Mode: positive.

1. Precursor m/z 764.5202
623.503 100 C41H67O4+ loss of C2H8NO4P
385.273 5 C25H37O3+
354.278 8 C24H36NO+
313.273 12 C19H37O3+
239.237 8 C16H31O+
159.117 5 C12H15+
145.101 8 C11H13+
133.101 5 C10H13+
131.085 11 C10H11+
129.070 4 C10H9+
123.117 5 C9H15+
121.101 4 C9H13+
119.085 9 C9H11+
117.070 8 C9H9+
109.101 10 C8H13+
107.085 5 C8H11+
105.070 8 C8H9+
95.085 14 C7H11+
93.070 8 C7H9+
91.054 11 C7H7+
Interpretation: [M+H]+ of PE 38:6, C43H74NO8P (rule-based lipid annotation). Retention 18.6 min.

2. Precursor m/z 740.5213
681.502 18
680.499 43 C39H71NO6P+ loss of C2H4O2
599.502 6 C39H67O4+ loss of C2H8NO4P
557.509 40
556.506 100
313.273 4 C19H37O3+
146.982 17
Interpretation: Lipid PE 36:4 (C41H74NO8P, [M+H]+); chains and positions are not fixed. Retention 19.1 min.

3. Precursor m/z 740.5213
681.485 34 C39H70O7P+ loss of C2H5NO
680.560 77
599.506 100 C39H67O4+ loss of C2H8NO4P
Interpretation: Fragments are those of a phosphatidylethanolamine. Mass fits PE 36:4, C41H74NO8P, as [M+H]+. Only the total of carbons and double bonds is known. Retention 19.1 min.

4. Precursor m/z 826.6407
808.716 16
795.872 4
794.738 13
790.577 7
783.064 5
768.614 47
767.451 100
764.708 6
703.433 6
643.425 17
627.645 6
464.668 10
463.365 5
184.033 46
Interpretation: Unknown. Retention 19.7 min.

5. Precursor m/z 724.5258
365.265 7
364.261 40
362.278 21
361.274 100 C23H37O3+
269.227 9 C20H29+
266.285 25 C18H36N+
203.180 21 C15H23+
185.133 4 C14H17+
175.148 4 C13H19+
171.117 6 C13H15+
161.133 5 C12H17+
157.101 6 C12H13+
147.117 6 C11H15+
145.101 5 C11H13+
135.117 4 C10H15+
133.101 12 C10H13+
131.086 7 C10H11+
129.055 12 C6H9O3+
121.101 10 C9H13+
119.086 15 C9H11+
117.070 6 C9H9+
109.101 5 C8H13+
107.086 7 C8H11+
105.070 9 C8H9+
95.085 9 C7H11+
93.070 9 C7H9+
91.054 10 C7H7+
Interpretation: Composition C41H75NO7P+; not identified further. Likely class: Glycerophospholipids. Retention 19.9 min.

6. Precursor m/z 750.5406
390.276 51 C20H41NO4P+
387.289 68 C25H39O3+
364.260 13 C18H39NO4P+
361.273 100 C23H37O3+
310.310 6 C20H40NO+
292.300 36 C20H38N+
269.226 9 C20H29+
266.284 14 C18H36N+
203.179 25 C15H23+
185.132 5 C14H17+
184.074 7 C5H15NO4P+
175.148 6 C13H19+
171.117 9 C13H15+
161.132 8 C12H17+
159.117 6 C12H15+
157.101 9 C12H13+
149.132 4 C11H17+
147.117 11 C11H15+
145.101 9 C11H13+
143.086 5 C11H11+
135.117 10 C10H15+
133.101 22 C10H13+
131.085 15 C10H11+
129.069 5 C10H9+
129.055 16 C6H9O3+
123.117 4 C9H15+
121.101 16 C9H13+
119.085 28 C9H11+
117.070 10 C9H9+
109.101 10 C8H13+
107.085 15 C8H11+
105.070 21 C8H9+
97.064 6 C6H9O+
95.085 19 C7H11+
93.069 18 C7H9+
91.054 20 C7H7+
Interpretation: Composition C43H77NO7P+; not identified further. Likely class: Glycerophospholipids. Retention 20.1 min.

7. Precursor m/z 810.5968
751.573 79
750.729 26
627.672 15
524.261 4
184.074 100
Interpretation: Level 3: PC 38:4 | C46H84NO8P | [M+H]+. Only the total of carbons and double bonds is known. Retention 20.6 min.

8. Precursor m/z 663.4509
608.395 22
607.391 16 C38H56O4P+ loss of C4H8
553.335 9
552.332 73
551.329 65 C34H48O4P+ loss of C8H16
497.271 10
496.269 88
495.266 100 C30H40O4P+ loss of C12H24
440.206 12
439.203 17 C26H32O4P+
Interpretation: Level 2: Tris(2,4-di-tert-butylphenyl)phosphate | C42H63O4P | [M+H]+ | CC(C)(C)c1ccc(OP(=O)(Oc2ccc(C(C)(C)C)cc2C(C)(C)C)Oc2ccc(C(C)(C)C)cc2C(C)(C)C)c(C(C)(C)C)c1. Retention 20.8 min.

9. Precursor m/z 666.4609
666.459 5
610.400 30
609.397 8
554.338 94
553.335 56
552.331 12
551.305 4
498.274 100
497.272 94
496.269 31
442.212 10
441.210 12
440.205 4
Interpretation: Unassigned. Retention 20.9 min.

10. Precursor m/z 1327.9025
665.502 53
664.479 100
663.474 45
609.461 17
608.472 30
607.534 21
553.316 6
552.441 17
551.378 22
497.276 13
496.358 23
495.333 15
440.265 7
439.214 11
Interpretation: Unassigned. Retention 21.0 min.

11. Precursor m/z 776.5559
392.292 25 C20H43NO4P+
385.273 90 C25H37O3+
312.326 7 C20H42NO+
294.315 38 C20H40N+
186.078 5
185.077 18
184.073 100 C5H15NO4P+
147.116 4 C11H15+
146.982 10
133.101 6 C10H13+
131.085 5 C10H11+
121.101 5 C9H13+
119.085 10 C9H11+
117.070 6 C9H9+
105.070 5 C8H9+
95.085 5 C7H11+
93.070 8 C7H9+
91.054 7 C7H7+
Interpretation: Composition C45H79NO7P+; not identified further. Likely class: Glycerophospholipids. Retention 21.3 min.

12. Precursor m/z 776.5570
392.292 27 C20H43NO4P+
385.274 100 C25H37O3+
294.315 18 C20H40N+
185.077 5
184.073 28 C5H15NO4P+
145.101 5 C11H13+
133.101 5 C10H13+
131.085 6 C10H11+
121.101 4 C9H13+
119.085 7 C9H11+
117.070 4 C9H9+
107.085 5 C8H11+
105.070 6 C8H9+
95.085 5 C7H11+
93.070 7 C7H9+
91.054 7 C7H7+
Interpretation: Composition C45H79NO7P+; not identified further. Likely class: Glycerophospholipids. Retention 21.4 min.

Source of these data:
Organism or sample type: Homo sapiens
This injection: extract: modified Folch chloroform/methanol; material: plasma; method: LC-MS positive mode, Orbitrap Velos, CSH column
Title: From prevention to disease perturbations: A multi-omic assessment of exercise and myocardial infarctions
